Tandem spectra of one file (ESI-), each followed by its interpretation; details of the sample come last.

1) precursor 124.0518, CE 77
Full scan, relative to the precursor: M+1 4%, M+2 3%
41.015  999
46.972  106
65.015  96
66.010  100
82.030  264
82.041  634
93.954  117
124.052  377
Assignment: Ion formula C5H6N3O-; adduct and structure open. (p = 1.00). Eluted at 1138 s.
Peaks:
65.015: C3HN2- loss of C2H5NO
82.030: C4H4NO- loss of CH2N2
82.041: C3H4N3- loss of C2H2O
124.052: C5H6N3O- precursor

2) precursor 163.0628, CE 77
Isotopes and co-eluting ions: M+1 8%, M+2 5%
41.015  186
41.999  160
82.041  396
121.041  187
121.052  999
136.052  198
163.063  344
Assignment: Ion C7H7N4O-, likely [M-H]- of C7H8N4O; structure open. (p = 0.98). Eluted at 1138 s.
Chance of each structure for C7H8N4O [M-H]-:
12% 2,5-dimethyl-1H-[1,2,4]triazolo[1,5-a]pyrimidin-7-one, Cc1cc(=O)n2[nH]c(C)nc2n1
4% 2-amino-5-methyl-6H-pyrazolo[1,5-a]pyrimidin-7-one, CC1=Nc2cc(N)nn2C(=O)C1
84% none of these
Peaks:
41.999: CNO-
82.041: C3H4N3- loss of C4H3NO
121.041: C6H5N2O- loss of CH2N2
121.052: C5H5N4- loss of C2H2O
136.052: C6H6N3O- loss of HCN
163.063: C7H7N4O- precursor

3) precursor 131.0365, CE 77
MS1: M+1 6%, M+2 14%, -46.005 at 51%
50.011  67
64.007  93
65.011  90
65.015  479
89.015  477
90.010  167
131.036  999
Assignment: Ion formula C6H3N4-; adduct and structure open. (p = 1.00). Eluted at 1138 s.
Peaks:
64.007: C3N2-•
65.015: C3HN2- loss of C3H2N2
90.010: C4N3- loss of C2H3N
131.036: C6H3N4- precursor

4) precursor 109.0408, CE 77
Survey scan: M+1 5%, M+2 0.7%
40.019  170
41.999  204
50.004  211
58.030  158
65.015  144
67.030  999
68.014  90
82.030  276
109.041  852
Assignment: Ion formula C5H5N2O-; adduct and structure open. (p = 1.00). Eluted at 1139 s.
Peaks:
40.019: C2H2N- loss of C3H3NO
41.999: CNO- loss of C4H5N
50.004: C3N- loss of C2H5NO
65.015: C3HN2- loss of C2H4O
67.030: C3H3N2- loss of C2H2O
68.014: C3H2NO- loss of C2H3N
82.030: C4H4NO- loss of HCN
109.041: C5H5N2O- precursor

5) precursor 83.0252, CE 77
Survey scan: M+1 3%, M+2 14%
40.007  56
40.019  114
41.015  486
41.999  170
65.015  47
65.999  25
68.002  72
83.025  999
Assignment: Ion formula C3H3N2O-; adduct and structure open. (p = 1.00). Eluted at 1140 s.
Peaks:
40.019: C2H2N- loss of HNCO
41.999: CNO- loss of C2H3N
65.015: C3HN2- loss of H2O
65.999: C3NO- loss of NH3
68.002: C2N2O-•
83.025: C3H3N2O- precursor

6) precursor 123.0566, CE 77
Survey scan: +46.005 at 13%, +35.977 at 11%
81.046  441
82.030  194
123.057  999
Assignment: Ion C6H7N2O-, likely [M-H]- of C6H8N2O; structure open. (p = 0.92). Eluted at 1140 s.
Peaks:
81.046: C4H5N2- loss of C2H2O
82.030: C4H4NO- loss of C2H3N
123.057: C6H7N2O- precursor

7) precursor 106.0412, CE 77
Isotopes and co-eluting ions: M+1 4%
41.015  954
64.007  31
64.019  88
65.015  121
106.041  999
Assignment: Ion C5H4N3-, likely [M-H]- of C5H5N3; structure open. (p = 0.90). Eluted at 1141 s.
Chance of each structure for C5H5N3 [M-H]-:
10% 5-ethynyl-1H-imidazol-2-amine, C#Cc1cnc(N)[nH]1
4% CC(CC#N)=NC#N (in silico)
86% none of these
Peaks:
64.019: C4H2N- loss of CH2N2
65.015: C3HN2- loss of C2H3N
106.041: C5H4N3- precursor

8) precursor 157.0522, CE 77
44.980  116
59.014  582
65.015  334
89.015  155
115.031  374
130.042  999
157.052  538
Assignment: Ion C8H5N4-, likely [M-H]- of C8H6N4; structure open. (p = 0.93). Eluted at 1141 s.
Chance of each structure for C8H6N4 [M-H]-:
6% [3-(cyanoamino)phenyl]cyanamide, N#CNc1cccc(NC#N)c1
6% [2-(cyanoamino)phenyl]cyanamide, N#CNc1ccccc1NC#N
5% quinoxaline-2,3-diimine, N=C1N=c2ccccc2=NC1=N
4% [4-(cyanoamino)phenyl]cyanamide, N#CNc1ccc(NC#N)cc1
79% none of these
Peaks:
65.015: C3HN2- loss of C5H4N2
130.042: C7H4N3- loss of HCN
157.052: C8H5N4- precursor

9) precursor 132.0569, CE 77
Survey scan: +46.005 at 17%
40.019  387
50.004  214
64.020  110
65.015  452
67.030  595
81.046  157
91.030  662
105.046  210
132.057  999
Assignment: Ion formula C7H6N3-; adduct and structure open. (p = 1.00). Eluted at 1141 s.
Peaks:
40.019: C2H2N- loss of C5H4N2
50.004: C3N- loss of C4H6N2
64.020: C4H2N- loss of C3H4N2
65.015: C3HN2- loss of C4H5N
67.030: C3H3N2- loss of C4H3N
91.030: C5H3N2- loss of C2H3N
105.046: C6H5N2- loss of HCN
132.057: C7H6N3- precursor

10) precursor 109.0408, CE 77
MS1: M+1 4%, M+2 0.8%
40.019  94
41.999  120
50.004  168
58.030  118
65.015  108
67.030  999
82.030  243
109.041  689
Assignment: Ion formula C5H5N2O-; adduct and structure open. (p = 1.00). Eluted at 1142 s.
Peaks:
40.019: C2H2N- loss of C3H3NO
41.999: CNO- loss of C4H5N
50.004: C3N- loss of C2H5NO
65.015: C3HN2- loss of C2H4O
67.030: C3H3N2- loss of C2H2O
82.030: C4H4NO- loss of HCN
109.041: C5H5N2O- precursor

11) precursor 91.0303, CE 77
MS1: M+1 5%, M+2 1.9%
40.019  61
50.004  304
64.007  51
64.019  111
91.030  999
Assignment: Ion C5H3N2-, likely [M-H]- of C5H4N2; structure open. (p = 0.98). Eluted at 1142 s.
Chance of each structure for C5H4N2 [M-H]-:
8% Pyrrole-2-carbonitrile, N#Cc1ccc[nH]1
6% 1H-pyrrole-3-carbonitrile, N#Cc1cc[nH]c1
86% none of these
Peaks:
50.004: C3N- loss of C2H3N
64.007: C3N2-•
64.019: C4H2N- loss of HCN
91.030: C5H3N2- precursor

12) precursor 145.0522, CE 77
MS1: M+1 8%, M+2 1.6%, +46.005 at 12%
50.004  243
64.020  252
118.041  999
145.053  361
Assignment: Ion C7H5N4-, likely [M-H]- of C7H6N4; structure open. (p = 0.92). Eluted at 1142 s.
Peaks:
50.004: C3N- loss of C4H5N3
64.020: C4H2N- loss of C3H3N3
118.041: C6H4N3- loss of HCN
145.053: C7H5N4- precursor

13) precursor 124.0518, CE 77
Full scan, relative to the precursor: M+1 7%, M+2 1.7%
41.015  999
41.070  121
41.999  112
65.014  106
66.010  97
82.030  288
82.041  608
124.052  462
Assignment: Ion formula C5H6N3O-; adduct and structure open. (p = 1.00). Eluted at 1142 s.
Peaks:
41.999: CNO- loss of C4H6N2
65.014: C3HN2- loss of C2H5NO
82.030: C4H4NO- loss of CH2N2
82.041: C3H4N3- loss of C2H2O
124.052: C5H6N3O- precursor

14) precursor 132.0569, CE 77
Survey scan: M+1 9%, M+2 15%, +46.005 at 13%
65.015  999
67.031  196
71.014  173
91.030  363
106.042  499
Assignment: Ion formula C7H6N3-; adduct and structure open. (p = 1.00). Eluted at 1142 s.
Peaks:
65.015: C3HN2- loss of C4H5N
67.031: C3H3N2- loss of C4H3N
91.030: C5H3N2- loss of C2H3N
106.042: C5H4N3- loss of C2H2

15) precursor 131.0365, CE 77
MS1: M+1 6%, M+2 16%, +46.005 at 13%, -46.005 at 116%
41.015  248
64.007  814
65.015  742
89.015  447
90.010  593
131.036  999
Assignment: Ion formula C6H3N4-; adduct and structure open. (p = 1.00). Eluted at 1142 s.
Peaks:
64.007: C3N2-•
65.015: C3HN2- loss of C3H2N2
90.010: C4N3- loss of C2H3N
131.036: C6H3N4- precursor

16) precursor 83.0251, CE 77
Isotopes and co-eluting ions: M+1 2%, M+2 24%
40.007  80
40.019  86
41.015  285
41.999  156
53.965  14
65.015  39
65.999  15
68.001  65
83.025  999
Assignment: Ion formula C3H3N2O-; adduct and structure open. (p = 1.00). Eluted at 1143 s.
Peaks:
40.019: C2H2N- loss of HNCO
41.999: CNO- loss of C2H3N
65.015: C3HN2- loss of H2O
65.999: C3NO- loss of NH3
68.001: C2N2O-•
83.025: C3H3N2O- precursor

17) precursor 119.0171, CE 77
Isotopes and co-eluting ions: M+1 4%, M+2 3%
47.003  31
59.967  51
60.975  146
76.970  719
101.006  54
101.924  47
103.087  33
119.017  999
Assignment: Best ion formula, uncertain: C4H7O2S-. Likely class: Sulfonyls. (p = 0.51). Eluted at 1143 s.
Peaks:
60.975: CHOS- loss of C3H6O
76.970: CHO2S- loss of C3H6
101.006: C4H5OS- loss of H2O
119.017: C4H7O2S- precursor

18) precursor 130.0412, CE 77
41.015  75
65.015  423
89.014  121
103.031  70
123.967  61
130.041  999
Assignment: Ion formula C7H4N3-; adduct and structure open. (p = 1.00). Eluted at 1143 s.
Peaks:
65.015: C3HN2- loss of C4H3N
130.041: C7H4N3- precursor

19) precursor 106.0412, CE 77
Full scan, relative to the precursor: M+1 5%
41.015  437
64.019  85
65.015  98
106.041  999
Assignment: Ion C5H4N3-, likely [M-H]- of C5H5N3; structure open. (p = 0.90). Eluted at 1144 s.
Chance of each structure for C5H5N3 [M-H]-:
10% 5-ethynyl-1H-imidazol-2-amine, C#Cc1cnc(N)[nH]1
4% CC(CC#N)=NC#N (in silico)
86% none of these
Peaks:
64.019: C4H2N- loss of CH2N2
65.015: C3HN2- loss of C2H3N
106.041: C5H4N3- precursor

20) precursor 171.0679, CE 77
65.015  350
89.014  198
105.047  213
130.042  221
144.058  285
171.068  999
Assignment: Ion C9H7N4-, likely [M-H]- of C9H8N4; structure open. (p = 0.94). Eluted at 1145 s.
Chance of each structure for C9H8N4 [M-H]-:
21% 2-ethylpropane-1,1,3,3-tetracarbonitrile, CCC(C(C#N)C#N)C(C#N)C#N
21% 2,2-dimethylpropane-1,1,3,3-tetracarbonitrile, CC(C)(C(C#N)C#N)C(C#N)C#N
9% 2-amino-4,6-dimethylpyridine-3,5-dicarbonitrile, Cc1nc(N)c(C#N)c(C)c1C#N
3% 4-amino-2-methylpenta-1,3-diene-1,1,3-tricarbonitrile, CC(N)=C(C#N)C(C)=C(C#N)C#N
46% none of these
Peaks:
65.015: C3HN2-
105.047: C6H5N2- loss of C3H2N2
130.042: C7H4N3- loss of C2H3N
144.058: C8H6N3- loss of HCN
171.068: C9H7N4- precursor

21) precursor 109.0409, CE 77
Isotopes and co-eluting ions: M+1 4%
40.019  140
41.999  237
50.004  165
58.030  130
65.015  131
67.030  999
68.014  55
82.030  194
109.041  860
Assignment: Ion C5H5N2O-, likely [M-H]- of C5H6N2O; structure open. (p = 0.99). Eluted at 1145 s.
Chance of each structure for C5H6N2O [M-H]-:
30% N-[(Z)-2-cyanoethenyl]acetamide, CC(=O)NC=CC#N
8% N-(1-cyanoethenyl)acetamide, C=C(C#N)NC(C)=O
62% none of these
Peaks:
40.019: C2H2N- loss of C3H3NO
41.999: CNO- loss of C4H5N
50.004: C3N- loss of C2H5NO
65.015: C3HN2- loss of C2H4O
67.030: C3H3N2- loss of C2H2O
68.014: C3H2NO- loss of C2H3N
82.030: C4H4NO- loss of HCN
109.041: C5H5N2O- precursor

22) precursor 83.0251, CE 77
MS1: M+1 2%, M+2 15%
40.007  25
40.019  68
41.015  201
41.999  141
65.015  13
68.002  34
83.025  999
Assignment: Ion formula C3H3N2O-; adduct and structure open. (p = 1.00). Eluted at 1146 s.
Peaks:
40.019: C2H2N- loss of HNCO
41.999: CNO- loss of C2H3N
65.015: C3HN2- loss of H2O
68.002: C2N2O-•
83.025: C3H3N2O- precursor

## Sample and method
Acquired on: Thermo Orbitrap Exploris 240
Preparation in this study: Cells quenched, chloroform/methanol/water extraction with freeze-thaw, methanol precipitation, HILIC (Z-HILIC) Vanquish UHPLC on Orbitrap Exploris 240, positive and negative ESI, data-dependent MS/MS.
Run type: pooled QC
Run details: material: Bacterial cells
Project: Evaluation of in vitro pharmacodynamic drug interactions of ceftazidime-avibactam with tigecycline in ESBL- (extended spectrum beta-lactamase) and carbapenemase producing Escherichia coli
